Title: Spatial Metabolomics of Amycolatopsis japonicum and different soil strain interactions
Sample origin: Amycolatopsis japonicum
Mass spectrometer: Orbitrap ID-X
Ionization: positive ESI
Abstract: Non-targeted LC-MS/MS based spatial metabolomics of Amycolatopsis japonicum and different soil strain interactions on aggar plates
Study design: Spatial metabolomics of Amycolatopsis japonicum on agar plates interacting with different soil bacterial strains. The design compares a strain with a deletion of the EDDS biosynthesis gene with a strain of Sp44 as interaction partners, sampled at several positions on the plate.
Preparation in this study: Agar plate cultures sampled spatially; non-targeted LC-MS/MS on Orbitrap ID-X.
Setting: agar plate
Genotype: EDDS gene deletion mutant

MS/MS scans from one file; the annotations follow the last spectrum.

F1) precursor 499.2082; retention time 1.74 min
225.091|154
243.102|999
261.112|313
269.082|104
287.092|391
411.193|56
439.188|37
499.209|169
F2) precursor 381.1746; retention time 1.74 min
70.065|72 C4H8N+
75.942|22
84.044|45 C4H6NO+
84.080|65 C5H10N+
134.096|42 C9H12N+
165.100|723 C7H14N2NaO+
166.084|129 C7H13NNaO2+
180.916|26
193.060|29
211.069|999 C7H12N2NaO4+
211.106|180 C8H16N2NaO3+
220.098|27
233.126|27
245.061|30
352.226|27
381.175|367 precursor
F3) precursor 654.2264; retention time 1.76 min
84.044|37
102.055|31
120.044|999 C7H6NO+
130.050|59 C5H8NO3+
148.060|92 C5H10NO4+
150.055|42 C8H8NO2+
168.066|94 C8H10NO3+
213.088|66 C9H13N2O4+
214.071|81 C9H12NO5+
241.083|283 C10H13N2O5+
259.093|116 C10H15N2O6+
277.105|53
279.101|32
297.107|35
325.106|41
343.115|119 C14H19N2O8+
370.125|33
388.136|66
454.140|32
472.156|60 C19H26N3O11+
517.180|133
567.474|29
F4) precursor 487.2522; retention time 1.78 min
84.044|43 C4H6NO+
84.081|999 C5H10N+
114.055|44 C5H8NO2+
129.102|76 C6H13N2O+
130.086|85 C6H12NO2+
141.102|64 C7H13N2O+
147.077|39
147.113|126 C6H15N2O2+
167.118|47 C9H15N2O+
195.113|245 C10H15N2O2+
196.097|39
213.124|830 C10H17N2O3+
246.145|248 C10H20N3O4+
258.145|62 C11H20N3O4+
270.145|86 C12H20N3O4+
294.146|46
312.156|605 C16H24O6+•
356.192|69 C15H26N5O5+
357.177|84 C15H25N4O6+
371.192|36
374.204|144
388.221|51
F5) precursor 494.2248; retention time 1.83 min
70.065|510 C4H8N+
83.060|39
84.044|29
84.080|22
129.065|27
136.076|129 C8H10NO+
185.092|33
202.086|95 C12H12NO2+
203.103|999 C8H15N2O4+
219.113|67 C12H15N2O2+
246.124|268 C13H16N3O2+
247.108|308 C13H15N2O3+
264.135|282 C13H18N3O3+
274.119|157 C14H16N3O3+
292.130|80
F6) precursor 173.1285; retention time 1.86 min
55.054|217 C4H7+
56.049|64 C3H6N+
60.044|107 C2H6NO+
67.054|34
68.049|42 C4H6N+
69.070|89 C5H9+
70.065|311 C4H8N+
72.937|189
79.054|108 C6H7+ (C2H10N2O2 lost)
81.070|178 C6H9+ (C2H8N2O2 lost)
82.065|73 C5H8N+ (C3H9NO2 lost)
84.081|400 C5H10N+ (C3H7NO2 lost)
86.096|43 C5H12N+ (C3H5NO2 lost)
87.055|46 C3H7N2O+ (C5H10O lost)
90.947|119
96.081|298 C6H10N+ (C2H7NO2 lost)
97.088|101
113.107|256 C6H13N2+ (C2H4O2 lost)
114.091|595 C6H12NO+ (C2H5NO lost)
131.118|999 C6H15N2O+ (C2H2O lost)
155.118|68 C8H15N2O+ (H2O lost)
173.129|190 precursor
F7) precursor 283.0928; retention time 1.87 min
69.070|21
70.065|24
83.085|20
84.080|39
107.060|46 C6H7N2+
135.055|323 C7H7N2O+
136.039|22
137.034|20
137.071|108 C7H9N2O+
151.086|23
163.050|351 C8H7N2O2+
165.100|60
177.066|43 C9H9N2O2+
178.050|28
181.061|999 C8H9N2O3+
183.040|51 C7H7N2O4+
195.076|113 C9H11N2O3+ (C3H4O3 lost)
205.061|81 C10H9N2O3+ (C2H6O3 lost)
223.046|21
223.072|594 C10H11N2O4+ (C2H4O2 lost)
237.122|21
265.082|233 C12H13N2O5+ (H2O lost)
F8) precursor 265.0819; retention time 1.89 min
67.054|35
69.070|44 C5H9+
70.028|60 C3H4NO+
70.065|34
81.070|42 C6H9+
84.080|335
95.085|44
107.060|116 C6H7N2+
126.091|80
129.102|63
135.055|633 C7H7N2O+
136.039|38
136.076|40
137.071|199 C7H9N2O+
149.071|67 C8H9N2O+
163.050|417 C8H7N2O2+
177.066|44 C9H9N2O2+ (C3H4O3 lost)
181.061|999 C8H9N2O3+ (C4H4O2 lost)
195.077|90 C9H11N2O3+ (C3H2O2 lost)
205.061|45 C10H9N2O3+ (C2H4O2 lost)
223.072|432 C10H11N2O4+ (C2H2O lost)
265.083|66 precursor

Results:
F1 (499.2082): No confident match or formula.
F2 (381.1746): C15H26N4NaO6+; most likely C15H26N4O6 as [M+Na]+. No structure assigned. Likely class: Carboxylic acids and derivatives.
Structure candidates for C15H26N4O6 [M+Na]+, most likely first: CC(=O)NCCCCC(NC(=O)C(CCC(N)=O)NC(C)=O)C(=O)O (in silico) 0.17; CC(=O)NCCCCC(NC(=O)C(C)NC(=O)CNC(C)=O)C(=O)O 0.07; none of these 0.76
F3 (654.2264): C27H36N5O14+; most likely C27H35N5O14 as [M+H]+. No structure assigned. Likely class: Carboxylic acids and derivatives.
Structure candidates for C27H35N5O14 [M+H]+, most likely first: Nc1ccc(C(=O)NC(CCC(=O)NC(CCC(=O)NC(CCC(=O)NC(CCC(=O)O)C(=O)O)C(=O)O)C(=O)O)C(=O)O)cc1 (in silico) 0.22; none of these 0.78
F4 (487.2522): C20H35N6O8+; most likely C20H34N6O8 as [M+H]+. No structure assigned. Likely class: Carboxylic acids and derivatives.
F5 (494.2248): C22H32N5O8+; most likely C22H31N5O8 as [M+H]+. No structure assigned. Likely class: Polypeptides.
Structure candidates for C22H31N5O8 [M+H]+, most likely first: NC(=O)CCC(N)C(=O)NC(Cc1ccc(O)cc1)C(=O)N1CCCC1C(=O)NC(CO)C(=O)O (in silico) 0.22; none of these 0.78
F6 (173.1285): C8H17N2O2+; most likely C8H16N2O2 as [M+H]+. No structure assigned.
F7 (283.0928): C12H15N2O6+; most likely C12H14N2O6 as [M+H]+. No structure assigned. Likely class: Carboxylic acids and derivatives.
F8 (265.0819): Ion formula C12H13N2O5+; adduct and structure open.
